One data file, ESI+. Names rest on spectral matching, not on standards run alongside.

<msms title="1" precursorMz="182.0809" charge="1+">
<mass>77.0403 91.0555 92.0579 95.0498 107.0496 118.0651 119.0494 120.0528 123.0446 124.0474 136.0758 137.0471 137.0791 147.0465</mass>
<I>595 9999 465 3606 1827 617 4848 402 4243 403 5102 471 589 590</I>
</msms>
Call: Tyrosine, C9H11NO3, [M+H]+, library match (level 2). SMILES NC(Cc1ccc(O)cc1)C(=O)O Regioisomers cannot be ruled out by MS2. RT 40 s.
Peak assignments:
- m/z 91.0555 C7H7+ benzyl/tropylium
- m/z 95.0498 C6H7O+ from *c1ccc(O)cc1
- m/z 107.0496 C7H7O+ hydroxybenzyl
- m/z 119.0494 C8H7O+ (CH5NO2 lost)
- m/z 123.0446 C7H7O2+ (C2H5NO lost)
- m/z 136.0758 C8H10NO+ tyrosine immonium

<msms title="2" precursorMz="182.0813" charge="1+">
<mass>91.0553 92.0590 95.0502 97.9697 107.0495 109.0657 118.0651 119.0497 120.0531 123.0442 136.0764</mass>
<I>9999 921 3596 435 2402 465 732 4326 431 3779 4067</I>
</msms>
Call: Tyrosine, C9H11NO3, [M+H]+, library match (level 2). SMILES NC(Cc1ccc(O)cc1)C(=O)O Stereochemistry is not determined. RT 42 s.
Peak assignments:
- m/z 91.0553 C7H7+ benzyl/tropylium
- m/z 95.0502 C6H7O+ from *c1ccc(O)cc1
- m/z 107.0495 C7H7O+ hydroxybenzyl
- m/z 109.0657 C7H9O+ from *Cc1ccc(O)cc1
- m/z 118.0651 C8H8N+ (CH2O2 + H2O lost)
- m/z 119.0497 C8H7O+ (CH5NO2 lost)
- m/z 123.0442 C7H7O2+ (C2H5NO lost)
- m/z 136.0764 C8H10NO+ tyrosine immonium

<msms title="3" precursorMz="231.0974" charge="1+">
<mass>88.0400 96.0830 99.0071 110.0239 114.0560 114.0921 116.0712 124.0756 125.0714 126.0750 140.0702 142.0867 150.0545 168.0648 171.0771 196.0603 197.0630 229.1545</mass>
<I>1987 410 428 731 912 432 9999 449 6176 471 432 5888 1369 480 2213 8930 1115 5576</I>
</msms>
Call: C9H15N2O5+; most likely C9H14N2O5 as [M+H]+. No structure assigned. Class: Carboxylic acids and derivatives. Estimated probability 0.98. RT 52 s.
Peak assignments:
- m/z 88.0400 C3H6NO2+ (C6H9NO3 lost)
- m/z 99.0071 C4H3O3+ (C5H12N2O2 lost)
- m/z 110.0239 C5H4NO2+ (C4H11NO3 lost)
- m/z 114.0560 C5H8NO2+ (C4H7NO3 lost)
- m/z 114.0921 C6H12NO+ (C3H3NO4 lost)
- m/z 116.0712 C5H10NO2+ (C4H5NO3 lost)
- m/z 124.0756 C7H10NO+ (C2H5NO4 lost)
- m/z 125.0714 C6H9N2O+ (C3H6O4 lost)
- m/z 142.0867 C7H12NO2+ (C2H3NO3 lost)
- m/z 171.0771 C7H11N2O3+ (C2H4O2 lost)
- m/z 196.0603 C9H10NO4+ (H2O + NH3 lost)
Candidates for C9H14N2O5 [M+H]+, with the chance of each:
- Aspartyl-proline, NC(CC(=O)O)C(=O)N1CCCC1C(=O)O: 0.27
- other: 0.73

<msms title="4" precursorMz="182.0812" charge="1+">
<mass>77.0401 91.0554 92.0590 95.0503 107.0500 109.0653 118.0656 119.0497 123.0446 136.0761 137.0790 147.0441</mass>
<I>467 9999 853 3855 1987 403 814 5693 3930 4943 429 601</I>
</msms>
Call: Level 2: Tyrosine | C9H11NO3 | [M+H]+ | NC(Cc1ccc(O)cc1)C(=O)O. RT 55 s.
Peak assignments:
- m/z 91.0554 C7H7+ benzyl/tropylium
- m/z 95.0503 C6H7O+ from *c1ccc(O)cc1
- m/z 107.0500 C7H7O+ hydroxybenzyl
- m/z 109.0653 C7H9O+ from *Cc1ccc(O)cc1
- m/z 118.0656 C8H8N+ (CH2O2 + H2O lost)
- m/z 119.0497 C8H7O+ (CH5NO2 lost)
- m/z 123.0446 C7H7O2+ (C2H5NO lost)
- m/z 136.0761 C8H10NO+ tyrosine immonium
- m/z 147.0441 C9H7O2+ (H2O + NH3 lost)

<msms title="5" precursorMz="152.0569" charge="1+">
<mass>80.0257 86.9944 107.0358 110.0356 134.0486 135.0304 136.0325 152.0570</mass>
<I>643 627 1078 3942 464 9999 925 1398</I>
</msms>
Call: Ion formula C5H6N5O+; adduct and structure open. Estimated probability 1.00. RT 73 s.
Peak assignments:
- m/z 107.0358 C4H3N4+ (CH3NO lost)
- m/z 110.0356 C4H4N3O+ (CH2N2 lost)
- m/z 135.0304 C5H3N4O+ (NH3 lost)
- m/z 152.0570 precursor

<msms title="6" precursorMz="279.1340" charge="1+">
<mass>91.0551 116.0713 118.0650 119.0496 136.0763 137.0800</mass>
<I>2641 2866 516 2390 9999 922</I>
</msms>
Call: Formula C14H18N2O4, ion [M+H]+. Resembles tyrosyl-proline (NC(Cc1ccc(O)cc1)C(=O)N1CCCC1C(=O)O) but not peak for peak; possibly an isomer. RT 182 s.
Peak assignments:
- m/z 91.0551 C7H7+ (C7H12N2O4 lost)
- m/z 116.0713 C5H10NO2+ (C9H9NO2 lost)
- m/z 118.0650 C8H8N+ (C6H11NO4 lost)
- m/z 119.0496 C8H7O+ (C6H12N2O3 lost)
- m/z 136.0763 C8H10NO+ (C6H9NO3 lost)

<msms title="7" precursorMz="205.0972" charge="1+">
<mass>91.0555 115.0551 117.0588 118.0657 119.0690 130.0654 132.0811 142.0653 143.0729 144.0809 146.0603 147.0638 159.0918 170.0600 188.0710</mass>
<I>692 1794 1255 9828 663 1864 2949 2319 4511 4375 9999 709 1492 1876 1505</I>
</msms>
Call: C11H12N2O2, seen as [M+H]+. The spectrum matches Tryptophan, NC(Cc1c[nH]c2ccccc12)C(=O)O (MSI level 2). RT 189 s.
Peak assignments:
- m/z 91.0555 C7H7+ (C4H6N2O2 lost)
- m/z 115.0551 C9H7+ (C2H6N2O2 lost)
- m/z 117.0588 C8H7N+•
- m/z 118.0657 C8H8N+ from *c1c[nH]c2ccccc12
- m/z 130.0654 C9H8N+ indolylmethyl (quinolinium)
- m/z 132.0811 C9H10N+ from *Cc1c[nH]c2ccccc12
- m/z 142.0653 C10H8N+ (CH5NO2 lost)
- m/z 143.0729 C10H9N+•
- m/z 144.0809 C10H10N+ (CH3NO2 lost)
- m/z 146.0603 C9H8NO+ (C2H5NO lost)
- m/z 159.0918 C10H11N2+ tryptophan immonium
- m/z 170.0600 C11H8NO+ (H2O + NH3 lost)
- m/z 188.0710 C11H10NO2+ (NH3 lost)

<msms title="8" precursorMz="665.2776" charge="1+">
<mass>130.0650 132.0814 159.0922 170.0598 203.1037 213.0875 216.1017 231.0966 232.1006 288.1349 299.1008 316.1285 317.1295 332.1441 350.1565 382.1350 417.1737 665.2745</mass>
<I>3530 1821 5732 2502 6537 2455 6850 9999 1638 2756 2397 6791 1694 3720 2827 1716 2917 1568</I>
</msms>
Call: C29H41N6O12+; most likely C29H40N6O12 as [M+H]+. No structure assigned. Estimated probability 0.98. RT 214 s.
Peak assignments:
- m/z 130.0650 C9H8N+
- m/z 132.0814 C9H10N+
- m/z 159.0922 C10H11N2+
- m/z 170.0598 C11H8NO+
- m/z 203.1037 C8H15N2O4+
- m/z 213.0875 C9H13N2O4+
- m/z 216.1017 C11H12N4O+•
- m/z 231.0966 C7H13N5O4+•
- m/z 288.1349 C15H18N3O3+
- m/z 299.1008 C11H15N4O6+
- m/z 332.1441 C25H18N+
- m/z 665.2745 precursor
Candidates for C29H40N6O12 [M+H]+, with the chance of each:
- CC(O)C(NC(=O)C(CCC(=O)O)NC(=O)C(NC(=O)C(CCC(=O)O)NC(=O)C(N)Cc1c[nH]c2ccccc12)C(C)O)C(=O)O (in silico): 0.23
- other: 0.77

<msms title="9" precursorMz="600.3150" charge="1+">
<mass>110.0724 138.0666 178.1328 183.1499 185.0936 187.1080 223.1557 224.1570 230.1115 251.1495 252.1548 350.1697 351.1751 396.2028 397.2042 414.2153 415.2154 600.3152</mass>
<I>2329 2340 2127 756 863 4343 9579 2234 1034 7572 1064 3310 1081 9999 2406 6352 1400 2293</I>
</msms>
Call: C29H42N7O7+; most likely C29H41N7O7 as [M+H]+. No structure assigned. Estimated probability 0.94. RT 221 s.
Peak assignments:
- m/z 110.0724 C5H8N3+
- m/z 138.0666 C6H8N3O+
- m/z 183.1499 C10H19N2O+
- m/z 185.0936 C8H13N2O3+
- m/z 187.1080 C8H15N2O3+
- m/z 251.1495 C11H23O6+
- m/z 350.1697 C12H24N5O7+
- m/z 396.2028 C20H30NO7+
- m/z 414.2153 C21H28N5O4+ (C8H14N2O3 lost)
- m/z 600.3152 precursor
Candidates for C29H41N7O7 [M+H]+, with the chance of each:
- CCC(C)C(NC(=O)C(N)Cc1cnc[nH]1)C(=O)NC(Cc1ccc(O)cc1)C(=O)N1CCCC1C(=O)NC(C)C(=O)O (in silico): 0.10
- CC(C)CC(NC(=O)C(N)Cc1cnc[nH]1)C(=O)NC(Cc1ccc(O)cc1)C(=O)N1CCCC1C(=O)NC(C)C(=O)O (in silico): 0.04
- other: 0.86

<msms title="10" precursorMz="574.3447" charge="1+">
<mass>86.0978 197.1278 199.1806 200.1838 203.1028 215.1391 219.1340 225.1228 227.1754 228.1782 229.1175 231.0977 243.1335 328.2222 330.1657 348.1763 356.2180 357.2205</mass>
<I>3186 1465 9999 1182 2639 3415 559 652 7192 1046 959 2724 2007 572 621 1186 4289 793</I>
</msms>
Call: C26H48N5O9+; most likely C26H47N5O9 as [M+H]+. No structure assigned. Estimated probability 1.00. RT 238 s.
Peak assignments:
- m/z 86.0978 C5H12N+
- m/z 197.1278 C8H15N5O+•
- m/z 199.1806 C11H23N2O+
- m/z 203.1028 C8H15N2O4+
- m/z 215.1391 C10H19N2O3+
- m/z 219.1340 C9H19N2O4+
- m/z 231.0977 C9H15N2O5+
- m/z 243.1335 C9H17N5O3+•

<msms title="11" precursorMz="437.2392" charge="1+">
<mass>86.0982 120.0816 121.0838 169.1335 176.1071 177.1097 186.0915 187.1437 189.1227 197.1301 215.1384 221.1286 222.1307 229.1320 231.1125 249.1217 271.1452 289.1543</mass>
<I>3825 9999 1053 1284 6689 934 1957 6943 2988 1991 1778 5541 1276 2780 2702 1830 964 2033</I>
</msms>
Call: C21H33N4O6+; most likely C21H32N4O6 as [M+H]+. No structure assigned. Class: Polypeptides. Estimated probability 0.97. RT 238 s.
Peak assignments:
- m/z 120.0816 C8H10N+
- m/z 169.1335 C9H17N2O+
- m/z 176.1071 C11H14NO+
- m/z 186.0915 C12H12NO+
- m/z 197.1301 C10H17N2O2+
- m/z 221.1286 C12H17N2O2+
- m/z 271.1452 C16H19N2O2+ (C5H14N2O4 lost)

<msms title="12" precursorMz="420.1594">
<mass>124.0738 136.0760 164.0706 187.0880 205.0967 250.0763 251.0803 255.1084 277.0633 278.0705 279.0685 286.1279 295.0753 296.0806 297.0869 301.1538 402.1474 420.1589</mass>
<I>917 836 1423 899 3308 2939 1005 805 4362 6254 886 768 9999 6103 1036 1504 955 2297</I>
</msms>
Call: No confident match or formula. RT 252 s.

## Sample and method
Sample origin: Kyphosus hawaiiensis
Instrument: maXis
Study design: Untargeted metabolomics of gut sections from Kyphosus fish fed monodiets of seaweeds (Sargassum, Gracilaria or a mixture) in captivity, compared with wild-caught fish. The design compares diets and gut sections.
Preparation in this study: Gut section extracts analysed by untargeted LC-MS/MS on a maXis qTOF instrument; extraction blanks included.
Material: gut (foregut or midgut)
Setting: farmed
Treatment: Gracilaria diet
Study: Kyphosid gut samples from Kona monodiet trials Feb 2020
